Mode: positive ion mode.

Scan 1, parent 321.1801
321.180; 100 C17H25N2O4+ precursor,
168.101; 90 C9H14NO2+,
303.169; 86 C17H23N2O3+ (loss of H2O),
150.090; 62 C9H12NO+,
196.095; 50 C10H14NO3+,
178.084; 45 C10H12NO2+,
136.074; 43 C8H10NO+,
293.184; 33 C16H25N2O3+ (loss of CO),
275.173; 32 C16H23N2O2+ (loss of CH2O2),
108.079; 24 C7H10N+
ID: Composition C17H25N2O4+; not identified further. (p = 1.00). Retention time: 3.5 min.

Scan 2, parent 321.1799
168.100; 100 C9H14NO2+,
321.180; 91 C17H25N2O4+ precursor,
303.169; 84 C17H23N2O3+ (loss of H2O),
150.090; 58 C9H12NO+,
196.096; 52 C10H14NO3+,
178.085; 50 C10H12NO2+,
126.090; 39 C7H12NO+,
275.174; 39 C16H23N2O2+ (loss of CH2O2),
136.074; 37 C8H10NO+,
293.186; 31 C16H25N2O3+ (loss of CO)
ID: Composition C17H25N2O4+; not identified further. (p = 1.00). Retention time: 3.5 min.

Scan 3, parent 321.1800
168.101; 100 C9H14NO2+,
321.179; 98 C17H25N2O4+ precursor,
303.169; 87 C17H23N2O3+ (loss of H2O),
150.090; 70 C9H12NO+,
196.096; 55 C10H14NO3+,
178.085; 47 C10H12NO2+,
275.174; 39 C16H23N2O2+ (loss of CH2O2),
136.074; 37 C8H10NO+,
293.185; 34 C16H25N2O3+ (loss of CO),
126.089; 31 C7H12NO+
ID: Composition C17H25N2O4+; not identified further. (p = 1.00). Retention time: 3.5 min.

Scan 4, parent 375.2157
375.216; 100 C22H31O5+ precursor,
311.200; 71 C21H27O2+ (loss of CH2O2 + H2O),
329.210; 64 C21H29O3+ (loss of CH2O2),
357.205; 43 C22H29O4+ (loss of H2O),
293.189; 30 C21H25O+ (loss of CH6O4),
330.212; 15,
312.202; 15,
97.064; 13 C6H9O+,
215.142; 12 C15H19O+,
358.208; 11
ID: Composition C22H31O5+; not identified further. (p = 1.00). Retention time: 3.5 min.

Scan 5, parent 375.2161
375.216; 100 C22H31O5+ precursor,
311.199; 25 C21H27O2+ (loss of CH2O2 + H2O),
329.210; 19 C21H29O3+ (loss of CH2O2),
357.205; 17 C22H29O4+ (loss of H2O),
97.063; 10 C6H9O+,
293.189; 10 C21H25O+ (loss of CH6O4),
312.202; 6,
135.080; 5 C9H11O+,
109.064; 4 C7H9O+,
215.142; 4 C15H19O+
ID: Composition C22H31O5+; not identified further. (p = 1.00). Retention time: 3.5 min.

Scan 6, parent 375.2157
375.216; 100 C22H31O5+ precursor,
311.200; 24 C21H27O2+ (loss of CH2O2 + H2O),
329.210; 14 C21H29O3+ (loss of CH2O2),
357.205; 13 C22H29O4+ (loss of H2O),
293.189; 8 C21H25O+ (loss of CH6O4),
215.143; 6,
97.062; 6,
373.197; 6,
135.079; 5 C9H11O+,
312.204; 5
ID: C22H31O5+; most likely C22H30O5 as [M+H]+. No structure assigned. (p = 0.97). Retention time: 3.5 min.
Ranked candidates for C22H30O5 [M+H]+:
7% CC1CC2C3CCC4=CC(=O)CCC4(C)C3C(O)CC2(C)C1C(=O)C(=O)O
3% CC1CC2C3CCC4=CC(=O)CCC4(C)C3C(O)CC2(C=O)C1C(=O)CO
90% none of these

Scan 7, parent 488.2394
345.143; 100,
488.238; 39 C25H34N3O7+ precursor,
346.143; 20 C22H20NO3+,
126.090; 6 C7H12NO+,
285.121; 5 C16H17N2O3+,
213.101; 4 C13H13N2O+,
317.149; 4,
410.210; 4,
180.104; 4,
347.138; 4
ID: Composition C25H34N3O7+; not identified further. (p = 0.96). Retention time: 3.6 min.

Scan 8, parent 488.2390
345.143; 100,
488.240; 35 C25H34N3O7+ precursor,
346.146; 21,
470.225; 8 C25H32N3O6+ (loss of H2O),
410.204; 5 C23H28N3O4+ (loss of C2H6O3),
486.222; 5,
285.123; 5 C16H17N2O3+,
126.091; 5 C7H12NO+,
349.134; 4 C17H21N2O6+,
284.125; 4
ID: Composition C25H34N3O7+; not identified further. (p = 0.96). Retention time: 3.6 min.

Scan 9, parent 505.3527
423.324; 100 C29H43O2+ (loss of CH6O4),
459.345; 87 C29H47O4+ (loss of CH2O2),
187.144; 68,
441.332; 66 C29H45O3+ (loss of CH2O2 + H2O),
487.340; 57 C30H47O5+ (loss of H2O),
189.163; 48 C14H21+,
469.330; 44 C30H45O4+ (loss of 2 H2O),
426.295; 38,
424.333; 37,
287.200; 36 C19H27O2+
ID: Composition C30H49O6+; not identified further. (p = 0.99). Retention time: 3.7 min.
Ranked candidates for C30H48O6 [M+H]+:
6% weigelic acid, CC1CCC2(C(=O)O)CCC3(C)C(=CCC4C5(C)C(O)C(O)C(O)C(C)(CO)C5CCC43C)C2C1C
6% 1,2,3,19-Tetrahydroxyurs-12-en-28-oic acid, CC1CCC2(C(=O)O)CCC3(C)C(=CCC4C5(C)C(O)C(O)C(O)C(C)(C)C5CCC43C)C2C1(C)O
88% none of these

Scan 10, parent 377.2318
313.214; 100 C21H29O2+ (loss of CH2O2 + H2O),
359.222; 60,
295.203; 31 C21H27O+ (loss of CH6O4),
377.227; 21 C22H33O5+ precursor,
331.227; 20,
253.193; 18 C19H25+,
329.213; 14,
375.216; 14,
185.135; 13,
314.221; 12
ID: C22H33O5+; most likely C22H32O5 as [M+H]+. No structure assigned. (p = 0.91). Retention time: 3.7 min.

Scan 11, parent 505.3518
487.341; 100 C30H47O5+ (loss of H2O),
459.348; 91,
441.335; 80 C29H45O3+ (loss of CH2O2 + H2O),
488.343; 70,
444.309; 68,
469.332; 51,
424.327; 48,
423.324; 45 C29H43O2+ (loss of CH6O4),
189.163; 39 C14H21+,
429.334; 38 C28H45O3+ (loss of C2H4O3)
ID: Composition C30H49O6+; not identified further. (p = 1.00). Retention time: 3.7 min.
Ranked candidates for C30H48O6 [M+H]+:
10% weigelic acid, CC1CCC2(C(=O)O)CCC3(C)C(=CCC4C5(C)C(O)C(O)C(O)C(C)(CO)C5CCC43C)C2C1C
4% Isothankunic acid, CC1CCC2(C(=O)O)CCC3(C)C(=CCC4C3(C)CC(O)C3(O)C(C)(CO)C(O)CCC43C)C2C1C
86% none of these

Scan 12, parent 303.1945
257.190; 100 C18H25O+ (loss of CH2O2),
303.195; 89 C19H27O3+ precursor,
285.183; 32 C19H25O2+ (loss of H2O),
227.141; 30 C16H19O+ (loss of C3H8O2),
239.177; 27 C18H23+ (loss of CH2O2 + H2O),
199.146; 21 C15H19+,
117.067; 19,
203.104; 17 C13H15O2+,
258.192; 17,
211.150; 15
ID: Composition C19H27O3+; not identified further. (p = 1.00). Retention time: 3.8 min.

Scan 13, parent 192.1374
192.136; 100 C12H18NO+ precursor,
122.095; 45 C8H12N+ (loss of C4H6O),
105.068; 30 C8H9+ (loss of C4H9NO),
123.098; 3,
105.041; 2,
135.078; 1,
105.924; 1,
141.028; 1,
106.074; 1,
151.968; 1
ID: C12H18NO+; most likely C12H17NO as [M+H]+. No structure assigned. (p = 0.99). Retention time: 3.8 min.
Ranked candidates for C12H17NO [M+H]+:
24% N-Phenethylisobutyramide, CC(C)C(=O)NCCc1ccccc1
13% C4 0 N-Acyl 2-phenylethylamine, CCCC(=O)NCCc1ccccc1
63% none of these

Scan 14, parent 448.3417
430.330; 100 C27H44NO3+ (loss of H2O),
431.336; 35,
428.314; 17,
448.340; 11 C27H46NO4+ precursor,
271.204; 11 C19H27O+,
161.130; 10,
128.070; 8 C6H10NO2+,
432.337; 7,
446.325; 6,
429.321; 4
ID: Composition C27H46NO4+; not identified further. Likely class: Steroids and steroid derivatives. (p = 1.00). Retention time: 3.8 min.

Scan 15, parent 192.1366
192.137; 100 C12H18NO+ precursor,
122.096; 34 C8H12N+ (loss of C4H6O),
105.068; 20 C8H9+ (loss of C4H9NO),
151.032; 3,
134.098; 3,
119.082; 2,
123.100; 2,
132.890; 2
ID: C12H18NO+; most likely C12H17NO as [M+H]+. No structure assigned. (p = 0.98). Retention time: 3.8 min.
Ranked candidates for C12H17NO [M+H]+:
24% N-Phenethylisobutyramide, CC(C)C(=O)NCCc1ccccc1
13% C4 0 N-Acyl 2-phenylethylamine, CCCC(=O)NCCc1ccccc1
63% none of these

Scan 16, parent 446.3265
428.316; 100 C27H42NO3+ (loss of H2O),
430.331; 50,
446.326; 45 C27H44NO4+ precursor,
429.319; 16,
431.334; 14,
161.130; 9 C12H17+,
271.208; 7,
444.305; 6,
128.070; 5 C6H10NO2+,
426.300; 3
ID: Composition C27H44NO4+; not identified further. Likely class: Steroids and steroid derivatives. (p = 0.99). Retention time: 3.9 min.

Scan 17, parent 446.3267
428.315; 100 C27H42NO3+ (loss of H2O),
430.331; 53,
446.326; 38 C27H44NO4+ precursor,
429.317; 29,
431.335; 19,
161.131; 17 C12H17+,
271.205; 15 C19H27O+,
128.069; 7 C6H10NO2+,
444.306; 6,
412.327; 5
ID: Composition C27H44NO4+; not identified further. Likely class: Steroids and steroid derivatives. (p = 0.99). Retention time: 3.9 min.

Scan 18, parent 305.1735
183.115; 100 C14H15+,
269.151; 87 C18H21O2+ (loss of 2 H2O),
201.126; 85 C14H17O+,
157.100; 75 C12H13+,
209.130; 74 C16H17+ (loss of C2H8O4),
155.083; 62 C12H11+,
251.142; 59 C18H19O+ (loss of 3 H2O),
199.148; 53 C15H19+,
143.085; 49 C11H11+,
141.069; 43 C11H9+
ID: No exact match. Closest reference: Compactin diol lactone, CC1C=CC2=CCCC(O)C2C1CCC1CC(O)CC(=O)O1 ([M+H]+ 307.1904), shifted by -2.0157 (-H2). (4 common, 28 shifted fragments) So [M+H]+ of C18H24O4. Likely change: two fewer hydrogens (one more ring or double bond). Treat the relationship as a lead only. Retention time: 3.9 min.

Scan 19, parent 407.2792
371.257; 100 C24H35O3+ (loss of 2 H2O),
353.246; 81 C24H33O2+ (loss of 3 H2O),
389.268; 63 C24H37O4+ (loss of H2O),
407.278; 25 C24H39O5+ precursor,
354.252; 24,
243.137; 19,
387.253; 17,
372.260; 15,
335.231; 14,
405.262; 11
ID: Composition C24H39O5+; not identified further. Likely class: Steroids and steroid derivatives. (p = 1.00). Retention time: 4.0 min.

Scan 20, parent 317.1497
229.133; 100 C14H17N2O+ (loss of C3H4O3),
289.153; 89 C16H21N2O3+ (loss of CO),
257.128; 80 C15H17N2O2+ (loss of C2H4O2),
317.148; 74 C17H21N2O4+ precursor,
299.136; 62 C17H19N2O3+ (loss of H2O),
315.179; 32,
230.133; 32,
271.143; 23 C16H19N2O2+ (loss of CH2O2),
186.110; 20 C9H16NO3+,
199.089; 19
ID: C17H21N2O4+; most likely C17H20N2O4 as [M+H]+. No structure assigned. (p = 0.84). Retention time: 4.0 min.

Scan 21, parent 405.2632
369.242; 100 C24H33O3+ (loss of 2 H2O),
387.253; 78 C24H35O4+ (loss of H2O),
351.232; 54 C24H31O2+ (loss of 3 H2O),
370.246; 26,
388.255; 18,
405.263; 12 C24H37O5+ precursor,
243.137; 12 C16H19O2+,
341.250; 12,
333.219; 11 C24H29O+ (loss of H8O4),
352.235; 10
ID: Composition C24H37O5+; not identified further. Likely class: Steroids and steroid derivatives. (p = 1.00). Retention time: 4.1 min.

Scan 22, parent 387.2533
369.239; 100 C24H33O3+ (loss of H2O),
387.250; 71 C24H35O4+ precursor,
351.234; 68,
135.079; 39 C9H11O+,
133.101; 35 C10H13+,
243.136; 28 C16H19O2+,
259.167; 28 C17H23O2+,
333.220; 27 C24H29O+ (loss of 3 H2O),
370.238; 27,
121.099; 26
ID: Composition C24H35O4+; not identified further. Likely class: Steroids and steroid derivatives. (p = 0.98). Retention time: 4.1 min.
Ranked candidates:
11% 3,12-Dioxo-5beta-chol-14-en-24-oic Acid, CC(CCC(=O)O)C1CC=C2C3CCC4CC(=O)CCC4(C)C3CC(=O)C21C as [M+H]+
6% 7beta-hydroxy-3,12-dioxo-5beta-cholan-24-oate, CC(CCC(=O)O)C1CCC2C3C(O)CC4CC(=O)CCC4(C)C3CC(=O)C12C as [M+H-H2O]+
3% CC(CCC(=O)O)C1CCC2C3C(O)CC4CC(O)CCC4(C)C3C(=O)C(O)C12C as [M+H-2H2O]+
80% none of these

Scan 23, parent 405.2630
369.241; 100 C24H33O3+ (loss of 2 H2O),
387.252; 87 C24H35O4+ (loss of H2O),
351.231; 55 C24H31O2+ (loss of 3 H2O),
370.246; 22,
388.255; 17,
333.222; 12,
405.264; 11 C24H37O5+ precursor,
243.137; 11 C16H19O2+,
341.246; 11 C23H33O2+ (loss of CH2O2 + H2O),
323.236; 9 C23H31O+ (loss of CH6O4)
ID: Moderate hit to 3a-7,12-diketo-cholanic-acid, CC(CCC(=O)O)C1CCC2C3C(=O)CC4CC(O)CCC4(C)C3CC(=O)C12C; C24H36O5 as [M+H]+. The formula is firmer than the structure. The spectrum does not separate it from CC(CCC(=O)O)C1CCC2C3C(=O)C(=O)C4CC(O)CCC4(C)C3CCC12C. Belongs to Lipids and lipid-like molecules / Steroids and steroid derivatives. Retention time: 4.1 min.

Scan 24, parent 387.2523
369.242; 100 C24H33O3+ (loss of H2O),
387.253; 57 C24H35O4+ precursor,
351.230; 44 C24H31O2+ (loss of 2 H2O),
341.247; 25 C23H33O2+ (loss of CH2O2),
147.117; 16 C11H15+,
305.222; 15 C23H29+ (loss of CH6O4),
352.237; 15,
243.137; 13 C16H19O2+,
370.245; 13,
323.238; 12
ID: Composition C24H35O4+; not identified further. Likely class: Steroids and steroid derivatives. (p = 0.99). Retention time: 4.1 min.

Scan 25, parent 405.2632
369.242; 100 C24H33O3+ (loss of 2 H2O),
387.252; 93 C24H35O4+ (loss of H2O),
351.231; 53 C24H31O2+ (loss of 3 H2O),
388.254; 28,
370.245; 25,
352.234; 15,
341.248; 13,
405.265; 12 C24H37O5+ precursor,
243.138; 11,
323.236; 8 C23H31O+ (loss of CH6O4)
ID: Level 3: C24H36O5 | [M+H]+ | 3a-7,12-diketo-cholanic-acid or isomer | CC(CCC(=O)O)C1CCC2C3C(=O)CC4CC(O)CCC4(C)C3CC(=O)C12C Could also be CC(CCC(=O)O)C1CCC2C3C(=O)C(=O)C4CC(O)CCC4(C)C3CCC12C. Belongs to Steroids and steroid derivatives. Retention time: 4.1 min.

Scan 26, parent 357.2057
339.194; 100 C22H27O3+ (loss of H2O),
311.200; 44 C21H27O2+ (loss of CH2O2),
121.063; 38 C8H9O+,
293.188; 32 C21H25O+ (loss of CH2O2 + H2O),
340.198; 24,
265.157; 22 C19H21O+ (loss of C3H8O3),
147.078; 22 C10H11O+,
135.079; 18 C9H11O+,
253.157; 13 C18H21O+,
225.126; 13 C16H17O+
ID: Composition C22H29O4+; not identified further. Likely class: Steroids and steroid derivatives. (p = 1.00). Retention time: 4.1 min.

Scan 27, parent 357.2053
339.194; 100 C22H27O3+ (loss of H2O),
121.063; 34 C8H9O+,
311.199; 33 C21H27O2+ (loss of CH2O2),
293.190; 27 C21H25O+ (loss of CH2O2 + H2O),
340.197; 21,
147.079; 20 C10H11O+,
265.158; 20 C19H21O+ (loss of C3H8O3),
135.079; 16 C9H11O+,
225.126; 11 C16H17O+,
357.206; 10 C22H29O4+ precursor
ID: Composition C22H29O4+; not identified further. Likely class: Steroids and steroid derivatives. (p = 1.00). Retention time: 4.1 min.

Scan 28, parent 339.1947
121.064; 100 C8H9O+,
339.192; 88 C22H27O3+ precursor,
173.096; 46 C12H13O+,
265.158; 46 C19H21O+ (loss of C3H6O2),
293.191; 46,
147.079; 43 C10H11O+,
225.125; 41 C16H17O+,
311.199; 32 C21H27O2+ (loss of CO),
135.080; 31 C9H11O+,
171.078; 26 C12H11O+
ID: Composition C22H27O3+; not identified further. Likely class: Steroids and steroid derivatives. (p = 1.00). Retention time: 4.1 min.

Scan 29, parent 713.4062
357.206; 100 C22H29O4+,
339.195; 83 C22H27O3+,
358.211; 24,
311.199; 24 C21H27O2+,
340.195; 14,
293.190; 14 C21H25O+,
265.156; 12 C19H21O+,
121.063; 11 C8H9O+,
147.078; 10 C10H11O+,
267.175; 9
ID: Composition C44H57O8+; not identified further. Likely class: Steroids and steroid derivatives. (p = 0.94). Retention time: 4.1 min.

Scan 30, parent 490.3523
490.349; 100 C29H48NO5+ precursor,
443.315; 93 C28H43O4+ (loss of CH5NO),
273.220; 89 C19H29O+,
412.320; 63 C27H42NO2+ (loss of C2H6O3),
161.130; 54 C12H17+,
428.316; 47,
430.334; 40,
271.203; 37 C19H27O+,
488.339; 36,
444.320; 30
ID: C29H48NO5+; most likely C29H47NO5 as [M+H]+. No structure assigned. Likely class: Steroids and steroid derivatives. (p = 0.92). Retention time: 4.2 min.

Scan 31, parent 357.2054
357.205; 100 C22H29O4+ precursor,
311.200; 17 C21H27O2+ (loss of CH2O2),
175.110; 8 C12H15O+,
147.115; 7 C11H15+,
161.095; 5 C11H13O+,
157.099; 5 C12H13+,
293.189; 3 C21H25O+ (loss of CH2O2 + H2O),
312.203; 3,
339.193; 3 C22H27O3+ (loss of H2O),
135.079; 3 C9H11O+
ID: Composition C22H29O4+; not identified further. (p = 0.99). Retention time: 4.2 min.

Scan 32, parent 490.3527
490.352; 100 C29H48NO5+ precursor,
430.332; 44 C27H44NO3+ (loss of C2H4O2),
273.221; 14 C19H29O+,
412.320; 14 C27H42NO2+ (loss of C2H6O3),
431.336; 12,
161.131; 11 C12H17+,
472.341; 7 C29H46NO4+ (loss of H2O),
383.294; 7 C26H39O2+,
255.209; 6 C19H27+,
413.321; 5
ID: Composition C29H48NO5+; not identified further. Likely class: Steroids and steroid derivatives. (p = 1.00). Retention time: 4.2 min.

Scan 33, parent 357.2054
357.205; 100 C22H29O4+ precursor,
311.200; 26 C21H27O2+ (loss of CH2O2),
175.110; 15 C12H15O+,
147.115; 12 C11H15+,
161.095; 12 C11H13O+,
173.096; 9,
157.100; 8 C12H13+,
341.209; 8,
312.203; 6,
339.196; 6
ID: Composition C22H29O4+; not identified further. (p = 0.99). Retention time: 4.2 min.

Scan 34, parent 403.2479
385.233; 100 C24H33O4+ (loss of H2O),
367.227; 65,
339.231; 64 C23H31O2+ (loss of CH2O2 + H2O),
349.212; 42 C24H29O2+ (loss of 3 H2O),
321.221; 41 C23H29O+ (loss of CH6O4),
161.094; 33 C11H13O+,
225.126; 32 C16H17O+,
401.334; 31,
369.235; 23,
171.115; 23 C13H15+
ID: Composition C24H35O5+; not identified further. (p = 1.00). Retention time: 4.2 min.
Ranked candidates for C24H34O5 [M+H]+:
7% Dehydrocholic acid, CC(CCC(=O)O)C1CCC2C3C(=O)CC4CC(=O)CCC4(C)C3CC(=O)C12C
5% CC(CCC(=O)O)C1CCC2C3CCC4=C(O)C(=O)CCC4(C)C3CC(=O)C12C
88% none of these

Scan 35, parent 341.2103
313.216; 100 C21H29O2+ (loss of CO),
295.206; 46,
341.210; 34,
171.116; 26 C13H15+,
133.102; 25,
145.099; 18 C11H13+,
271.206; 16,
323.200; 15 C22H27O2+ (loss of H2O),
314.218; 15,
267.172; 14 C19H23O+ (loss of C3H6O2)
ID: Composition C22H29O3+; not identified further. (p = 0.97). Retention time: 4.3 min.
Ranked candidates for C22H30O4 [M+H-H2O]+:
8% CC(=O)C1(OC=O)CCC2C3CCC4=CC(=O)CCC4(C)C3CCC21C
3% CC(=O)C1(C(=O)O)CCC2C3CCC4=CC(=O)CCC4(C)C3CCC21C
89% none of these

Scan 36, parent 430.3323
412.319; 100 C27H42NO2+ (loss of H2O),
413.321; 32,
414.334; 30,
430.329; 21 C27H44NO3+ precursor,
271.206; 15 C19H27O+,
411.298; 10,
161.131; 8 C12H17+,
201.125; 7 C14H17O+,
393.276; 7,
171.117; 7 C13H15+
ID: Composition C27H44NO3+; not identified further. (p = 0.92). Retention time: 4.3 min.

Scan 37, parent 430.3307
412.320; 100 C27H42NO2+ (loss of H2O),
413.325; 29,
430.328; 27 C27H44NO3+ precursor,
271.204; 12 C19H27O+,
428.259; 12,
161.131; 11 C12H17+,
414.340; 10,
428.317; 10,
112.075; 10 C6H10NO+,
121.102; 9
ID: Composition C27H44NO3+; not identified further. (p = 0.98). Retention time: 4.3 min.

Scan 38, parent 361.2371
361.236; 100 C22H33O4+ precursor,
343.225; 24 C22H31O3+ (loss of H2O),
269.188; 15 C19H25O+ (loss of C3H8O3),
325.214; 9 C22H29O2+ (loss of 2 H2O),
97.064; 8 C6H9O+,
297.220; 8 C21H29O+ (loss of CH2O2 + H2O),
173.131; 7 C13H17+,
109.064; 6 C7H9O+,
344.230; 5,
251.178; 4 C19H23+
ID: Composition C22H33O4+; not identified further. Likely class: Steroids and steroid derivatives. (p = 1.00). Retention time: 4.4 min.

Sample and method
Organism or sample type: Homo sapiens
Acquired on: maXis impact HD
Material: stool (fecal swab)
Extract: 90% ethanol-water
Method: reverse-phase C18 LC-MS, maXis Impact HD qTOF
Dataset: American Gut Phase 1 - Metabolomics
